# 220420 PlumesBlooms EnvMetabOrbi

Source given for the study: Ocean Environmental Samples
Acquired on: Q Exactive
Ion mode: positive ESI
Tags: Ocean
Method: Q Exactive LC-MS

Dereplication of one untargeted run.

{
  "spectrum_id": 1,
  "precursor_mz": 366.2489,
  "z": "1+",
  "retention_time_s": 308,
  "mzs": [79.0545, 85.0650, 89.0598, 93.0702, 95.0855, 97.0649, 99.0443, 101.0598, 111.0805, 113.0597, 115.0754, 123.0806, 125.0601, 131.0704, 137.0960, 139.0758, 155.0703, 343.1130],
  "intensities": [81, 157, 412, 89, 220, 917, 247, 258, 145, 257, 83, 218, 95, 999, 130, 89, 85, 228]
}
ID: Ion C17H36NO7+, likely [M+NH4]+ of C17H32O7; structure open. (p = 0.96).
Peak assignments: 155.0703 = C8H11O3+; 139.0758 = C8H11O2+; 137.0960 = C9H13O+; 131.0704 = C6H11O3+; 125.0601 = C7H9O2+; 123.0806 = C8H11O+; 115.0754 = C6H11O2+; 113.0597 = C6H9O2+; 111.0805 = C7H11O+; 101.0598 = C5H9O2+; 99.0443 = C5H7O2+; 97.0649 = C6H9O+; 95.0855 = C7H11+; 93.0702 = C7H9+; 89.0598 = C4H9O2+; 85.0650 = C5H9O+; 79.0545 = C6H7+

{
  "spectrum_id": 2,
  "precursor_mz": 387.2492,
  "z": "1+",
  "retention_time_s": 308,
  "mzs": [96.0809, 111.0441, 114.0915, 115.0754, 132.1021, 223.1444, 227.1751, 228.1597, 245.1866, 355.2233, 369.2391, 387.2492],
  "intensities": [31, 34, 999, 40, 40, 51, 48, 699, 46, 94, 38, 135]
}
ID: Ion C19H35N2O6+, likely [M+H]+ of C19H34N2O6; structure open. (p = 0.98).
Peak assignments: 387.2492 = C19H35N2O6+ (precursor); 355.2233 = C18H31N2O5+ (CH4O lost); 245.1866 = C12H25N2O3+ (C7H10O3 lost); 228.1597 = C12H22NO3+ (C7H13NO3 lost); 227.1751 = C12H23N2O2+ (C7H12O4 lost); 223.1444 = C12H19N2O2+ (C7H16O4 lost); 115.0754 = C6H11O2+; 114.0915 = C6H12NO+

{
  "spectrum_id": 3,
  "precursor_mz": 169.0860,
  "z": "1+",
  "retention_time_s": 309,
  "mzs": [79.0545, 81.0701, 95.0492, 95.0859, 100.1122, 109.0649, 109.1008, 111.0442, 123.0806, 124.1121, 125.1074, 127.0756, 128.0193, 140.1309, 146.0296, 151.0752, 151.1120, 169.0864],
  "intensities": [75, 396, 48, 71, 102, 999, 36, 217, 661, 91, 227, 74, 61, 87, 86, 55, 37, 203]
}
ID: Composition C9H13O3+; not identified further. (p = 1.00).
Peak assignments: 169.0864 = C9H13O3+ (precursor); 151.0752 = C9H11O2+ (H2O lost); 127.0756 = C7H11O2+ (C2H2O lost); 123.0806 = C8H11O+ (CH2O2 lost); 111.0442 = C6H7O2+ (C3H6O lost); 109.0649 = C7H9O+ (C2H4O2 lost); 95.0859 = C7H11+ (C2H2O3 lost); 95.0492 = C6H7O+ (C3H6O2 lost); 81.0701 = C6H9+ (C3H4O3 lost); 79.0545 = C6H7+ (C3H6O3 lost)

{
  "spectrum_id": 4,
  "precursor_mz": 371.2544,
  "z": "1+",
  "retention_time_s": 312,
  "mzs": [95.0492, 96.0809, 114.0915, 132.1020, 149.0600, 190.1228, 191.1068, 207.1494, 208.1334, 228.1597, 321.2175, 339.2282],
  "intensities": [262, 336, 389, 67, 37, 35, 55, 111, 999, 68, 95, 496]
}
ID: Ion C19H35N2O5+, likely [M+H]+ of C19H34N2O5; structure open. Likely class: Fatty Acyls. (p = 0.93).
Peak assignments: 339.2282 = C18H31N2O4+ (CH4O lost); 321.2175 = C18H29N2O3+ (CH6O2 lost); 228.1597 = C12H22NO3+ (C7H13NO2 lost); 208.1334 = C12H18NO2+ (C7H17NO3 lost); 207.1494 = C12H19N2O+ (C7H16O4 lost); 191.1068 = C12H15O2+ (C7H20N2O3 lost); 132.1020 = C6H14NO2+; 114.0915 = C6H12NO+; 96.0809 = C6H10N+; 95.0492 = C6H7O+

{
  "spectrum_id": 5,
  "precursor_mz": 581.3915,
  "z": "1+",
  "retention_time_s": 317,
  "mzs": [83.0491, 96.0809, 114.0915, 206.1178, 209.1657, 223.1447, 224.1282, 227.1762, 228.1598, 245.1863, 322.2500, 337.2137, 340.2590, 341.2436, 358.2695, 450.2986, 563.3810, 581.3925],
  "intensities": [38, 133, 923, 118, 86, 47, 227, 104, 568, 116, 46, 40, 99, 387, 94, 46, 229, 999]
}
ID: Ion formula probably C30H53N4O7+. (p = 0.79).
Peak assignments: 581.3925 = C30H53N4O7+ (precursor); 563.3810 = C30H51N4O6+ (H2O lost); 358.2695 = C18H36N3O4+; 341.2436 = C18H33N2O4+; 340.2590 = C18H34N3O3+; 337.2137 = C18H29N2O4+; 322.2500 = C18H32N3O2+; 245.1863 = C12H25N2O3+; 228.1598 = C12H22NO3+; 227.1762 = C12H23N2O2+; 224.1282 = C12H18NO3+; 223.1447 = C12H19N2O2+; 209.1657 = C12H21N2O+; 206.1178 = C12H16NO2+; 114.0915 = C6H12NO+; 96.0809 = C6H10N+; 83.0491 = C5H7O+

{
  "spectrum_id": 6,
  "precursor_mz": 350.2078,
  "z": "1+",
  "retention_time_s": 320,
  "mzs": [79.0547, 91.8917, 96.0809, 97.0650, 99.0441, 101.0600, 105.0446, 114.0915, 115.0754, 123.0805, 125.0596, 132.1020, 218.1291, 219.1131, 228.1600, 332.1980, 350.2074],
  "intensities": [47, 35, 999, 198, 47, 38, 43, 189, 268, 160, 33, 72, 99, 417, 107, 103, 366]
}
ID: Ion C18H28N3O4+, likely [M+H]+ of C18H27N3O4; structure open. Likely class: Pyridines and derivatives. (p = 0.95).
Peak assignments: 350.2074 = C18H28N3O4+ (precursor); 332.1980 = C18H26N3O3+ (H2O lost); 228.1600 = C12H22NO3+ (C6H6N2O lost); 219.1131 = C12H15N2O2+ (C6H13NO2 lost); 218.1291 = C12H16N3O+ (C6H12O3 lost); 132.1020 = C6H14NO2+; 123.0805 = C8H11O+; 115.0754 = C6H11O2+; 114.0915 = C6H12NO+; 105.0446 = C6H5N2+; 99.0441 = C5H7O2+; 97.0650 = C6H9O+; 96.0809 = C6H10N+; 79.0547 = C6H7+
Candidates for C18H27N3O4 [M+H]+, with the chance of each: 0.21 O=C(O)CCCCCNC(=O)CCCCCNC(=O)c1ccccn1 (in silico); 0.79 other

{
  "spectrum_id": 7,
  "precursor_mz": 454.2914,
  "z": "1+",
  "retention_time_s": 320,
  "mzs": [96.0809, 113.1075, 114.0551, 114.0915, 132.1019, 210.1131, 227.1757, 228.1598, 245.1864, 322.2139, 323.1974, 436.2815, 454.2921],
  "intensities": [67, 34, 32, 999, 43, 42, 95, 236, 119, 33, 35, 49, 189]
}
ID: Ion formula probably C23H40N3O6+. (p = 0.78).
Peak assignments: 454.2921 = C23H40N3O6+ (precursor); 436.2815 = C23H38N3O5+ (H2O lost); 245.1864 = C12H25N2O3+; 228.1598 = C12H22NO3+; 227.1757 = C12H23N2O2+; 210.1131 = C11H16NO3+; 132.1019 = C6H14NO2+; 114.0915 = C6H12NO+; 96.0809 = C6H10N+

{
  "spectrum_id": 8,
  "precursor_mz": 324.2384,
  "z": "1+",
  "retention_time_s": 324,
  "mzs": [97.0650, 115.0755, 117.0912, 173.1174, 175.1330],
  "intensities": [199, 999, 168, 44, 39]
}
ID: Ion C15H34NO6+, likely [M+NH4]+ of C15H30O6; structure open. (p = 0.99).
Peak assignments: 173.1174 = C9H17O3+ (C6H17NO3 lost); 117.0912 = C6H13O2+; 115.0755 = C6H11O2+; 97.0650 = C6H9O+

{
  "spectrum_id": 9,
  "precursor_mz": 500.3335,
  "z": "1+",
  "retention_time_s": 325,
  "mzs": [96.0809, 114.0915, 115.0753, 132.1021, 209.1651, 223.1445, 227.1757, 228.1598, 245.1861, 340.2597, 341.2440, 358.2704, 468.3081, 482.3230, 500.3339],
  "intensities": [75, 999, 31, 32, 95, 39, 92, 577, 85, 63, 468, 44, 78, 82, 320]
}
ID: Ion C25H46N3O7+, likely [M+H]+ of C25H45N3O7; structure open. Likely class: Fatty Acyls. (p = 0.99).
Peak assignments: 500.3339 = C25H46N3O7+ (precursor); 482.3230 = C25H44N3O6+ (H2O lost); 468.3081 = C24H42N3O6+ (CH4O lost); 358.2704 = C18H36N3O4+ (C7H10O3 lost); 341.2440 = C18H33N2O4+ (C7H13NO3 lost); 340.2597 = C18H34N3O3+ (C7H12O4 lost); 245.1861 = C12H25N2O3+; 228.1598 = C12H22NO3+; 227.1757 = C12H23N2O2+; 209.1651 = C12H21N2O+; 114.0915 = C6H12NO+; 96.0809 = C6H10N+
Candidates for C25H45N3O7 [M+H]+, with the chance of each: 0.13 COC(=O)CCCCC(=O)NCCCCCC(=O)NCCCCCC(=O)NCCCCCC(=O)O (in silico); 0.87 other

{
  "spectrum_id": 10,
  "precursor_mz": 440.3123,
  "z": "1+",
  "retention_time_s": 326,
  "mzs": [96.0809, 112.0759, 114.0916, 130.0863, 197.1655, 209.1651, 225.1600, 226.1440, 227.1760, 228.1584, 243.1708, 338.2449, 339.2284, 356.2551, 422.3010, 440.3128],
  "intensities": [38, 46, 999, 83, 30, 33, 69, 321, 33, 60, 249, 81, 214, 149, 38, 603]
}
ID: Composition C23H42N3O5+; not identified further. (p = 0.97).
Peak assignments: 440.3128 = C23H42N3O5+ (precursor); 356.2551 = C18H34N3O4+ (C5H8O lost); 339.2284 = C18H31N2O4+ (C5H11NO lost); 338.2449 = C18H32N3O3+ (C5H10O2 lost); 243.1708 = C12H23N2O3+ (C11H19NO2 lost); 226.1440 = C12H20NO3+; 225.1600 = C12H21N2O2+; 130.0863 = C6H12NO2+; 114.0916 = C6H12NO+; 112.0759 = C6H10NO+

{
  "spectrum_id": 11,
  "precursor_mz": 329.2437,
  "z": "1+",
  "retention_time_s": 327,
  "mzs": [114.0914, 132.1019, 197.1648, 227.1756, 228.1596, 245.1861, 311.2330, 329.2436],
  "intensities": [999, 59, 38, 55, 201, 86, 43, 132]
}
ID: Composition C17H33N2O4+; not identified further. Likely class: Fatty Acyls. (p = 0.98).
Peak assignments: 329.2436 = C17H33N2O4+ (precursor); 311.2330 = C17H31N2O3+ (H2O lost); 245.1861 = C12H25N2O3+ (C5H8O lost); 228.1596 = C12H22NO3+ (C5H11NO lost); 227.1756 = C12H23N2O2+ (C5H10O2 lost); 132.1019 = C6H14NO2+ (C11H19NO2 lost); 114.0914 = C6H12NO+

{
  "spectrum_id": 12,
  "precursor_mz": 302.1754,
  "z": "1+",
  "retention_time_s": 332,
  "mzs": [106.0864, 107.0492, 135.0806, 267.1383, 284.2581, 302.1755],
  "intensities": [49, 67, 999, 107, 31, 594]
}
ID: Composition C18H24NO3+; not identified further. Likely class: Benzene and substituted derivatives. (p = 1.00).
Peak assignments: 302.1755 = C18H24NO3+ (precursor); 267.1383 = C18H19O2+ (H2O + NH3 lost); 135.0806 = C9H11O+ (C9H13NO2 lost); 107.0492 = C7H7O+ (C11H17NO2 lost); 106.0864 = C4H12NO2+ (C14H12O lost)
